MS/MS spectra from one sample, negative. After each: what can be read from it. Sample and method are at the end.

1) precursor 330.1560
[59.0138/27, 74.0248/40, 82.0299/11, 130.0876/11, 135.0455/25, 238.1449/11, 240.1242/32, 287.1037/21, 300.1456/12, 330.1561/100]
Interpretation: Best ion formula, uncertain: C15H24NO7-. CE 27.5.
Peak formulas, by exact mass: 330.1561 C15H24NO7- precursor | 300.1456 C14H22NO6- loss of CH2O | 240.1242 C12H18NO4- loss of C3H6O3 | 238.1449 C13H20NO3- loss of C2H4O4 | 135.0455 C8H7O2- loss of C7H17NO5 | 130.0876 C6H12NO2- | 82.0299 C4H4NO- | 74.0248 C2H4NO2- | 59.0138 C2H3O2-

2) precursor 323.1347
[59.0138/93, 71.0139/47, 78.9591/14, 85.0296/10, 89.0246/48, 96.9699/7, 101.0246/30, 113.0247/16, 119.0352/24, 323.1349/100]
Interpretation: Ion C13H23O9-, likely [M-H]- of C13H24O9; structure open. CE 27.5.
Peak formulas, by exact mass: 323.1349 C13H23O9- precursor | 119.0352 C4H7O4- | 113.0247 C5H5O3- | 101.0246 C4H5O3- | 89.0246 C3H5O3- | 85.0296 C4H5O2- | 71.0139 C3H3O2- | 59.0138 C2H3O2-

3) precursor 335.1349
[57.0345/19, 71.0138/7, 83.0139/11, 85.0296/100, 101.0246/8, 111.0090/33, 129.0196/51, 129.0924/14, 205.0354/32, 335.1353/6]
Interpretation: Ion formula C14H23O9-; adduct and structure open. CE 27.5.
Peak formulas, by exact mass: 335.1353 C14H23O9- precursor | 205.0354 C7H9O7- loss of C7H14O2 | 129.0924 C7H13O2- | 129.0196 C5H5O4- | 111.0090 C5H3O3- | 101.0246 C4H5O3- | 85.0296 C4H5O2- | 83.0139 C4H3O2- | 71.0138 C3H3O2- | 57.0345 C3H5O-

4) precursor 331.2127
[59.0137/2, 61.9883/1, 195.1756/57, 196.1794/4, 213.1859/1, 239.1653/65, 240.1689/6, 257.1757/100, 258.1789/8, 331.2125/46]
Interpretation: Ion formula C17H31O6-; adduct and structure open. CE 27.5.
Peak formulas, by exact mass: 331.2125 C17H31O6- precursor | 257.1757 C14H25O4- loss of C3H6O2 | 239.1653 C14H23O3- loss of C3H8O3 | 195.1756 C13H23O- loss of C4H8O5

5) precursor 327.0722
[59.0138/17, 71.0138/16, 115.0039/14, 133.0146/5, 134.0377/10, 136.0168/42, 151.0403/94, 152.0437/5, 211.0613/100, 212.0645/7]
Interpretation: Ion C14H15O9-, likely [M-H]- of C14H16O9; structure open. CE 27.5.
Peak formulas, by exact mass: 211.0613 C10H11O5- loss of C4H4O4 | 151.0403 C8H7O3- loss of C6H8O6 | 136.0168 C7H4O3-• | 134.0377 C8H6O2-• | 133.0146 C4H5O5- loss of C10H10O4 | 115.0039 C4H3O4- | 71.0138 C3H3O2- | 59.0138 C2H3O2-

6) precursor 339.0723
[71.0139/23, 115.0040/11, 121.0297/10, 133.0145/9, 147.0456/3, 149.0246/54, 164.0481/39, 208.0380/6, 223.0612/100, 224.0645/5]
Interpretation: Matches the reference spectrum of Sinapoyl malate. Formula C15H16O9, ion [M-H]-, structure COc1cc(C=CC(=O)OC(CC(=O)O)C(=O)O)cc(OC)c1O. A positional isomer or stereoisomer could give the same spectrum. (Cinnamic acids and derivatives). CE 27.5.
Peak formulas, by exact mass: 223.0612 C11H11O5- (*OC(=O)C=Cc1cc(OC)c(O)c(OC)c1) | 164.0481 C9H8O3-• | 149.0246 C8H5O3- loss of C7H10O6 | 147.0456 C9H7O2- loss of C6H8O7 | 133.0145 C4H5O5- (*OC(CC(=O)O)C(=O)O) | 121.0297 C7H5O2- | 115.0040 C4H3O4- (*C(CC(=O)O)C(=O)O) | 71.0139 C3H3O2-

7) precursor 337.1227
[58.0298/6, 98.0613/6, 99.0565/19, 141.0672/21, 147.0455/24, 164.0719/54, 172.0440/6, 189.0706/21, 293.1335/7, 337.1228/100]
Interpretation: Ion formula C16H21N2O4S-; adduct and structure open. Likely class: Carboxylic acids and derivatives. CE 27.5.
Peak formulas, by exact mass: 337.1228 C16H21N2O4S- precursor | 293.1335 C15H21N2O2S- loss of CO2 | 172.0440 C7H10NO2S- loss of C9H11NO2 | 164.0719 C9H10NO2- loss of C7H11NO2S | 147.0455 C9H7O2- loss of C7H14N2O2S | 141.0672 C6H9N2O2- loss of C10H12O2S | 99.0565 C4H7N2O- | 98.0613 C5H8NO- | 58.0298 C2H4NO-

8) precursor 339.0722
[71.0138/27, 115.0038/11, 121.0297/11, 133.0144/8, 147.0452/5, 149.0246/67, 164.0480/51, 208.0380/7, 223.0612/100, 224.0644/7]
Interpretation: Putatively Sinapoyl malate (C15H16O9, [M-H]-): C(=Cc1cc(OC)c(O)c(OC)c1)C(=O)OC(CC(=O)O)C(=O)O. Belongs to Phenylpropanoids and polyketides > Cinnamic acids and derivatives. CE 27.5.
Peak formulas, by exact mass: 223.0612 C11H11O5- (*OC(=O)C=Cc1cc(OC)c(O)c(OC)c1) | 164.0480 C9H8O3-• | 149.0246 C8H5O3- loss of C7H10O6 | 147.0452 C9H7O2- loss of C6H8O7 | 133.0144 C4H5O5- (*OC(CC(=O)O)C(=O)O) | 121.0297 C7H5O2- | 115.0038 C4H3O4- (*C(CC(=O)O)C(=O)O) | 71.0138 C3H3O2-

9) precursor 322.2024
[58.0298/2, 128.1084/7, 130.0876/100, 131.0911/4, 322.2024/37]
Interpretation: Ion C18H28NO4-, likely [M-H]- of C18H29NO4; structure open. Likely class: Carboxylic acids and derivatives. CE 27.5.
Peak formulas, by exact mass: 322.2024 C18H28NO4- precursor | 130.0876 C6H12NO2- loss of C12H16O2 | 128.1084 C7H14NO- loss of C11H14O3
Structure candidates for C18H29NO4 [M-H]-, most likely first: 0.30 JA-L-Ile, CCC=CCC1C(=O)CCC1CC(=O)NC(C(=O)O)C(C)CC | 0.13 CCC=CCC1C(=O)CCC1CC(=O)NC(CC(C)C)C(=O)O | 0.57 other

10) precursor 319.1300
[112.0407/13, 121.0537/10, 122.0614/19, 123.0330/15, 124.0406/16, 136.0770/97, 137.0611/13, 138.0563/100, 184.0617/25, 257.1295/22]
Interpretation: Ion formula C16H19N2O5-; adduct and structure open. CE 27.5.
Peak formulas, by exact mass: 257.1295 C15H17N2O2- loss of CH2O3 | 184.0617 C8H10NO4- loss of C8H9NO | 138.0563 C7H8NO2- loss of C9H11NO3 | 137.0611 C8H9O2- loss of C8H10N2O3 | 136.0770 C8H10NO- loss of C8H9NO4 | 124.0406 C6H6NO2- loss of C10H13NO3 | 123.0330 C6H5NO2-• | 122.0614 C7H8NO- loss of C9H11NO4 | 121.0537 C7H7NO-• | 112.0407 C5H6NO2-

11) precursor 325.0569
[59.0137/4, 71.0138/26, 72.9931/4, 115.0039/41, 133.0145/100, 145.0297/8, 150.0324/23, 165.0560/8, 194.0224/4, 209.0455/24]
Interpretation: Ion formula C14H13O9-; adduct and structure open. CE 27.5.
Peak formulas, by exact mass: 209.0455 C10H9O5- loss of C4H4O4 | 165.0560 C9H9O3- loss of C5H4O6 | 150.0324 C8H6O3-• | 145.0297 C9H5O2- loss of C5H8O7 | 133.0145 C4H5O5- loss of C10H8O4 | 115.0039 C4H3O4- | 71.0138 C3H3O2-

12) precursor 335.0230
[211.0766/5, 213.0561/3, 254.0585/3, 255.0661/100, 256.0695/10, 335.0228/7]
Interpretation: Ion C15H11O7S-, likely [M-H]- of C15H12O7S; structure open. CE 27.5.
Peak formulas, by exact mass: 335.0228 C15H11O7S- precursor | 255.0661 C15H11O4- loss of SO3 | 211.0766 C14H11O2- loss of CO5S

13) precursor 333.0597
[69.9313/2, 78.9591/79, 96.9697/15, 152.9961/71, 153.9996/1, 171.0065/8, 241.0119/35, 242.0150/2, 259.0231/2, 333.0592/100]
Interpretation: Ion C9H18O11P-, likely [M-H]- of C9H19O11P; structure open. CE 27.5.
Peak formulas, by exact mass: 333.0592 C9H18O11P- precursor | 241.0119 C6H10O8P- loss of C3H8O3 | 171.0065 C3H8O6P- loss of C6H10O5 | 152.9961 C3H6O5P- loss of C6H12O6 | 96.9697 H2O4P- | 78.9591 O3P-
Structure candidates for C9H19O11P [M-H]-, most likely first: 0.49 Glycerylphosphoinositol, O=P(O)(OCC(O)CO)OC1C(O)C(O)C(O)C(O)C1O | 0.07 O=P(O)(OCC(O)CO)OC1OC(CO)C(O)C(O)C1O | 0.03 O=P(O)(OC(CO)CO)OC1C(O)C(O)C(O)C(O)C1O (in silico) | 0.41 other

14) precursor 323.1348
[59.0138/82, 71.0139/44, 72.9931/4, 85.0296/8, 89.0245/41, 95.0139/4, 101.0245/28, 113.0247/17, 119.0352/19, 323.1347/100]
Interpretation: Ion formula C13H23O9-; adduct and structure open. CE 27.5.
Peak formulas, by exact mass: 323.1347 C13H23O9- precursor | 119.0352 C4H7O4- | 113.0247 C5H5O3- | 101.0245 C4H5O3- | 95.0139 C5H3O2- | 89.0245 C3H5O3- | 85.0296 C4H5O2- | 72.9931 C2HO3- | 71.0139 C3H3O2- | 59.0138 C2H3O2-

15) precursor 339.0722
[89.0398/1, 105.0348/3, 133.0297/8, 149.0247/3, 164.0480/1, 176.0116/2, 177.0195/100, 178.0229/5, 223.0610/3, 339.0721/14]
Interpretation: [M-H]- of Esculin (C15H16O9); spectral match. O=c1ccc2cc(OC3OC(CO)C(O)C(O)C3O)c(O)cc2o1 The isomer Cichoriin (O=c1ccc2cc(O)c(OC3OC(CO)C(O)C(O)C3O)cc2o1) fits about as well. Compound class: Coumarins and derivatives. CE 27.5.
Peak formulas, by exact mass: 339.0721 C15H15O9- precursor | 177.0195 C9H5O4- loss of C6H10O5 | 149.0247 C8H5O3- loss of C7H10O6 | 133.0297 C8H5O2- | 105.0348 C7H5O- | 89.0398 C7H5-

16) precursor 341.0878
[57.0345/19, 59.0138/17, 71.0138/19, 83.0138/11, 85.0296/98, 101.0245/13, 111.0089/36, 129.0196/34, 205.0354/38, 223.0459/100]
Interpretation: Ion C15H17O9-, likely [M-H]- of C15H18O9; structure open. CE 27.5.
Peak formulas, by exact mass: 223.0459 C7H11O8- loss of C8H6O | 205.0354 C7H9O7- loss of C8H8O2 | 129.0196 C5H5O4- | 111.0089 C5H3O3- | 101.0245 C4H5O3- | 85.0296 C4H5O2- | 83.0138 C4H3O2- | 71.0138 C3H3O2- | 59.0138 C2H3O2- | 57.0345 C3H5O-

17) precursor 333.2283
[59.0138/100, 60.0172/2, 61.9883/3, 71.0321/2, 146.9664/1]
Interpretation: Ion formula C17H33O6-; adduct and structure open. CE 27.5.
Peak formulas, by exact mass: 59.0138 C2H3O2-

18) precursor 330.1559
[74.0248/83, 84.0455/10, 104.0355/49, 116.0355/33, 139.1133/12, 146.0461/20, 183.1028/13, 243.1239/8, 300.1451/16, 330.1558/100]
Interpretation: Ion C15H24NO7-, likely [M-H]- of C15H25NO7; structure open. CE 27.5.
Peak formulas, by exact mass: 330.1558 C15H24NO7- precursor | 300.1451 C14H22NO6- loss of CH2O | 243.1239 C12H19O5- loss of C3H5NO2 | 183.1028 C10H15O3- loss of C5H9NO4 | 146.0461 C5H8NO4- loss of C10H16O3 | 139.1133 C9H15O- loss of C6H9NO6 | 116.0355 C4H6NO3- | 104.0355 C3H6NO3- | 84.0455 C4H6NO- | 74.0248 C2H4NO2-

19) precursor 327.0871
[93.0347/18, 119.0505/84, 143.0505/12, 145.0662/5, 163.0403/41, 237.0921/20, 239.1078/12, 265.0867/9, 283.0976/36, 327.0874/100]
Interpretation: Ion formula C18H15O6-; adduct and structure open. CE 27.5.
Peak formulas, by exact mass: 327.0874 C18H15O6- precursor | 283.0976 C17H15O4- loss of CO2 | 265.0867 C17H13O3- loss of CH2O3 | 239.1078 C16H15O2- loss of C2O4 | 237.0921 C16H13O2- loss of C2H2O4 | 163.0403 C9H7O3- loss of C9H8O3 | 145.0662 C10H9O- loss of C8H6O5 | 143.0505 C10H7O- loss of C8H8O5 | 119.0505 C8H7O- | 93.0347 C6H5O-

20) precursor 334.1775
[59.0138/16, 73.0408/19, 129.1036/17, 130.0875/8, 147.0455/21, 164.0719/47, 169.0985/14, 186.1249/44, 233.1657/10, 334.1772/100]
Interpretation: Ion formula C17H24N3O4-; adduct and structure open. CE 27.5.
Peak formulas, by exact mass: 334.1772 C17H24N3O4- precursor | 233.1657 C14H21N2O- loss of C3H3NO3 | 186.1249 C8H16N3O2- loss of C9H8O2 | 169.0985 C8H13N2O2- loss of C9H11NO2 | 164.0719 C9H10NO2- loss of C8H14N2O2 | 147.0455 C9H7O2- loss of C8H17N3O2 | 130.0875 C6H12NO2- | 129.1036 C6H13N2O- | 73.0408 C2H5N2O- | 59.0138 C2H3O2-

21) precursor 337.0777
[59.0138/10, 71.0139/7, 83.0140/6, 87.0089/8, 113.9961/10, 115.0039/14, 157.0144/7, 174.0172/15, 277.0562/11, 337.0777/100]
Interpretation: Level 3: C12H18O11 | [M-H]- | ascorbyl glucoside or isomer | O=C1OC(C(O)CO)C(O)=C1OC1OC(CO)C(O)C(O)C1O. (Fatty Acyls). CE 27.5.
Peak formulas, by exact mass: 337.0777 C12H17O11- precursor | 277.0562 C10H13O9- loss of C2H4O2 | 174.0172 C6H6O6-• | 157.0144 C6H5O5- loss of C6H12O6 | 115.0039 C4H3O4- | 113.9961 C4H2O4-• | 87.0089 C3H3O3- | 83.0140 C4H3O2- | 71.0139 C3H3O2- | 59.0138 C2H3O2-

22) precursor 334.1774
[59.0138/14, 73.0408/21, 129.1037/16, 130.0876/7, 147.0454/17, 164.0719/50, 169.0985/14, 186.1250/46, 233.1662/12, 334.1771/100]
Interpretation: Ion formula C17H24N3O4-; adduct and structure open. CE 27.5.
Peak formulas, by exact mass: 334.1771 C17H24N3O4- precursor | 233.1662 C14H21N2O- loss of C3H3NO3 | 186.1250 C8H16N3O2- loss of C9H8O2 | 169.0985 C8H13N2O2- loss of C9H11NO2 | 164.0719 C9H10NO2- loss of C8H14N2O2 | 147.0454 C9H7O2- loss of C8H17N3O2 | 130.0876 C6H12NO2- | 129.1037 C6H13N2O- | 73.0408 C2H5N2O- | 59.0138 C2H3O2-

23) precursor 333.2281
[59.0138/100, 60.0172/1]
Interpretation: Ion formula C17H33O6-; adduct and structure open. CE 27.5.
Peak formulas, by exact mass: 59.0138 C2H3O2-

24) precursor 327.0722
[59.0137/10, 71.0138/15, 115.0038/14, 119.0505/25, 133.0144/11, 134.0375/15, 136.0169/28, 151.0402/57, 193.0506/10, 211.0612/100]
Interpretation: Ion C14H15O9-, likely [M-H]- of C14H16O9; structure open. CE 27.5.
Peak formulas, by exact mass: 211.0612 C10H11O5- loss of C4H4O4 | 193.0506 C10H9O4- loss of C4H6O5 | 151.0402 C8H7O3- loss of C6H8O6 | 136.0169 C7H4O3-• | 134.0375 C8H6O2-• | 133.0144 C4H5O5- loss of C10H10O4 | 119.0505 C8H7O- | 115.0038 C4H3O4- | 71.0138 C3H3O2- | 59.0137 C2H3O2-

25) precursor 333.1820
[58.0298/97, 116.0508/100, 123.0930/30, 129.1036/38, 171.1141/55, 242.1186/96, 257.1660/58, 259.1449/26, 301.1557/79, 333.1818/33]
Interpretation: Ion formula C18H25N2O4-; adduct and structure open. Likely class: Carboxylic acids and derivatives. CE 27.5.
Peak formulas, by exact mass: 333.1818 C18H25N2O4- precursor | 301.1557 C17H21N2O3- loss of CH4O | 259.1449 C15H19N2O2- loss of C3H6O2 | 257.1660 C16H21N2O- loss of C2H4O3 | 242.1186 C15H16NO2- loss of C3H9NO2 | 171.1141 C8H15N2O2- loss of C10H10O2 | 129.1036 C6H13N2O- | 123.0930 C7H11N2- | 116.0508 C8H6N- | 58.0298 C2H4NO-

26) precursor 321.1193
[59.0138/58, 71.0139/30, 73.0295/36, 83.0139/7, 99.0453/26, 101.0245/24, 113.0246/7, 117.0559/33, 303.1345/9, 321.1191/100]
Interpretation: Ion formula C13H21O9-; adduct and structure open. CE 27.5.
Peak formulas, by exact mass: 321.1191 C13H21O9- precursor | 117.0559 C5H9O3- | 113.0246 C5H5O3- | 101.0245 C4H5O3- | 99.0453 C5H7O2- | 83.0139 C4H3O2- | 73.0295 C3H5O2- | 71.0139 C3H3O2- | 59.0138 C2H3O2-

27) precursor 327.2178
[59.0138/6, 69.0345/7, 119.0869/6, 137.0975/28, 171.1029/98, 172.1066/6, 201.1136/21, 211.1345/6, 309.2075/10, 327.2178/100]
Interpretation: Lipid FA 18:2;O3 (C18H32O5, [M-H]-), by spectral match. The places of the oxygens and of any double bond are not determined. CE 27.5.
Peak formulas, by exact mass: 327.2178 C18H31O5- precursor | 309.2075 C18H29O4- loss of H2O | 201.1136 C10H17O4- loss of C8H14O | 171.1029 C9H15O3- loss of C9H16O2 | 137.0975 C9H13O- loss of C9H18O4 | 119.0869 C9H11- | 69.0345 C4H5O- | 59.0138 C2H3O2-

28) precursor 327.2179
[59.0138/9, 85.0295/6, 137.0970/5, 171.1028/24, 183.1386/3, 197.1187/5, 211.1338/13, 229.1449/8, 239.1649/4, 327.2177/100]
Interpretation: Ion formula C18H31O5-; adduct and structure open. Likely class: Fatty Acyls. CE 27.5.
Peak formulas, by exact mass: 327.2177 C18H31O5- precursor | 239.1649 C14H23O3- loss of C4H8O2 | 229.1449 C12H21O4- loss of C6H10O | 211.1338 C12H19O3- loss of C6H12O2 | 197.1187 C11H17O3- loss of C7H14O2 | 183.1386 C11H19O2- loss of C7H12O3 | 171.1028 C9H15O3- loss of C9H16O2 | 137.0970 C9H13O- loss of C9H18O4 | 85.0295 C4H5O2- | 59.0138 C2H3O2-

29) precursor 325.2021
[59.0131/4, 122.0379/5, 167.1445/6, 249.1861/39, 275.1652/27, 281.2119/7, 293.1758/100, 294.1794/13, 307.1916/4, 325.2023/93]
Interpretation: Ion C18H29O5-, likely [M-H]- of C18H30O5; structure open. CE 27.5.
Peak formulas, by exact mass: 325.2023 C18H29O5- precursor | 307.1916 C18H27O4- loss of H2O | 293.1758 C17H25O4- loss of CH4O | 281.2119 C17H29O3- loss of CO2 | 275.1652 C17H23O3- loss of CH6O2 | 249.1861 C16H25O2- loss of C2H4O3 | 167.1445 C11H19O- loss of C7H10O4 | 59.0131 C2H3O2-
Structure candidates for C18H30O5 [M-H]-, most likely first: 0.19 11-(2-methoxy-3,4-dimethyl-5-oxofuran-2-yl)undecanoic acid, COC1(CCCCCCCCCCC(=O)O)OC(=O)C(C)=C1C | 0.05 COC(=O)CCCCCCCCCCC1(O)OC(=O)C(C)=C1C | 0.03 CCC=C(C)C=CCCCC1(OC)CC(C)C(CC(=O)O)OO1 | 0.73 other

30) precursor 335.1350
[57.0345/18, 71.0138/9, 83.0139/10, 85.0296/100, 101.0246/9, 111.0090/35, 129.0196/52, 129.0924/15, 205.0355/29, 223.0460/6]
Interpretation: Ion C14H23O9-, likely [M-H]- of C14H24O9; structure open. CE 27.5.
Peak formulas, by exact mass: 223.0460 C7H11O8- loss of C7H12O | 205.0355 C7H9O7- loss of C7H14O2 | 129.0924 C7H13O2- | 129.0196 C5H5O4- | 111.0090 C5H3O3- | 101.0246 C4H5O3- | 85.0296 C4H5O2- | 83.0139 C4H3O2- | 71.0138 C3H3O2- | 57.0345 C3H5O-

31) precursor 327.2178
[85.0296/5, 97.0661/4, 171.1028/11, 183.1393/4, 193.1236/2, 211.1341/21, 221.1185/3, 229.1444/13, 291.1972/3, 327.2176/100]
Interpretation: [M-H]- of FA 18:2;O3, C18H32O5; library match, given at the level the spectrum supports. CE 27.5.
Peak formulas, by exact mass: 327.2176 C18H31O5- precursor | 291.1972 C18H27O3- loss of 2 H2O | 229.1444 C12H21O4- loss of C6H10O | 211.1341 C12H19O3- loss of C6H12O2 | 193.1236 C12H17O2- loss of C6H14O3 | 183.1393 C11H19O2- loss of C7H12O3 | 171.1028 C9H15O3- loss of C9H16O2 | 97.0661 C6H9O- | 85.0296 C4H5O2-

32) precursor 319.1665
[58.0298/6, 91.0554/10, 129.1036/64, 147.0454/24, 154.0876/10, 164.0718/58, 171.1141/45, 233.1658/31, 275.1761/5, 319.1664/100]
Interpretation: Ion formula C17H23N2O4-; adduct and structure open. Likely class: Carboxylic acids and derivatives. CE 27.5.
Peak formulas, by exact mass: 319.1664 C17H23N2O4- precursor | 275.1761 C16H23N2O2- loss of CO2 | 233.1658 C14H21N2O- loss of C3H2O3 | 171.1141 C8H15N2O2- loss of C9H8O2 | 164.0718 C9H10NO2- loss of C8H13NO2 | 154.0876 C8H12NO2- loss of C9H11NO2 | 147.0454 C9H7O2- loss of C8H16N2O2 | 129.1036 C6H13N2O- loss of C11H10O3 | 91.0554 C7H7- | 58.0298 C2H4NO-

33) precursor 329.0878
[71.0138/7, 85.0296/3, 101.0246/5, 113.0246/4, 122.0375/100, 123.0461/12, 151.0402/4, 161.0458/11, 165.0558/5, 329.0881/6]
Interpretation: Ion C14H17O9-, likely [M-H]- of C14H18O9; structure open. Likely class: Organooxygen compounds. CE 27.5.
Peak formulas, by exact mass: 329.0881 C14H17O9- precursor | 165.0558 C9H9O3- loss of C5H8O6 | 161.0458 C6H9O5- loss of C8H8O4 | 151.0402 C8H7O3- loss of C6H10O6 | 123.0461 C7H7O2- | 122.0375 C7H6O2-• | 113.0246 C5H5O3- | 101.0246 C4H5O3- | 71.0138 C3H3O2-

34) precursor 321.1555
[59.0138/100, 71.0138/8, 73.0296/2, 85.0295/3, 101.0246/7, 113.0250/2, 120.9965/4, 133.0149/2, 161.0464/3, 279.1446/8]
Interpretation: Ion formula C14H25O8-; adduct and structure open. CE 27.5.
Peak formulas, by exact mass: 279.1446 C12H23O7- loss of C2H2O | 101.0246 C4H5O3- | 71.0138 C3H3O2- | 59.0138 C2H3O2-

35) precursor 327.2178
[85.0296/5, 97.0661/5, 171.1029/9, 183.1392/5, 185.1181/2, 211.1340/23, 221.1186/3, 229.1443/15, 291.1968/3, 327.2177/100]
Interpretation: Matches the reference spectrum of FA 18:2;O3: C18H32O5, ion [M-H]-. CE 27.5.
Peak formulas, by exact mass: 327.2177 C18H31O5- precursor | 291.1968 C18H27O3- loss of 2 H2O | 229.1443 C12H21O4- loss of C6H10O | 211.1340 C12H19O3- loss of C6H12O2 | 185.1181 C10H17O3- loss of C8H14O2 | 183.1392 C11H19O2- loss of C7H12O3 | 171.1029 C9H15O3- loss of C9H16O2 | 97.0661 C6H9O- | 85.0296 C4H5O2-

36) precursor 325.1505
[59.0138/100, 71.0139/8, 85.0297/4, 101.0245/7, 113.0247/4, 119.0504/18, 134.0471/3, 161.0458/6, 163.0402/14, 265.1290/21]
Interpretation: Ion formula C13H25O9-; adduct and structure open. CE 27.5.
Peak formulas, by exact mass: 265.1290 C11H21O7- loss of C2H4O2 | 163.0402 C9H7O3- loss of C4H18O6 | 161.0458 C6H9O5- loss of C7H16O4 | 119.0504 C8H7O- | 101.0245 C4H5O3- | 71.0139 C3H3O2- | 59.0138 C2H3O2-

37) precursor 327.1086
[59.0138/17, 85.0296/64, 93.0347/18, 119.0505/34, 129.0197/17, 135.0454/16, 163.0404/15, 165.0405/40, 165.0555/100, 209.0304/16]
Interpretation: Ion C15H19O8-, likely [M-H]- of C15H20O8; structure open. CE 27.5.
Peak formulas, by exact mass: 209.0304 C6H9O8- loss of C9H10 | 165.0555 C9H9O3- loss of C6H10O5 | 165.0405 C5H9O6- loss of C10H10O2 | 163.0404 C9H7O3- loss of C6H12O5 | 135.0454 C8H7O2- loss of C7H12O6 | 129.0197 C5H5O4- loss of C10H14O4 | 119.0505 C8H7O- | 93.0347 C6H5O- | 85.0296 C4H5O2- | 59.0138 C2H3O2-

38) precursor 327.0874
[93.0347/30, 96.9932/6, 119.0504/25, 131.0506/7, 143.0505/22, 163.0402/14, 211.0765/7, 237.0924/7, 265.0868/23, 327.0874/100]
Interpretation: Ion formula C18H15O6-; adduct and structure open. CE 27.5.
Peak formulas, by exact mass: 327.0874 C18H15O6- precursor | 265.0868 C17H13O3- loss of CH2O3 | 237.0924 C16H13O2- loss of C2H2O4 | 211.0765 C14H11O2- loss of C4H4O4 | 163.0402 C9H7O3- loss of C9H8O3 | 143.0505 C10H7O- loss of C8H8O5 | 131.0506 C9H7O- loss of C9H8O5 | 119.0504 C8H7O- | 96.9932 C4HO3- | 93.0347 C6H5O-

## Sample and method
Species named by the depositors: Carica papaya
MS platform: Q Exactive
Study: Reference metabolome of Carica papaya, several tissues, redundant spectra removed
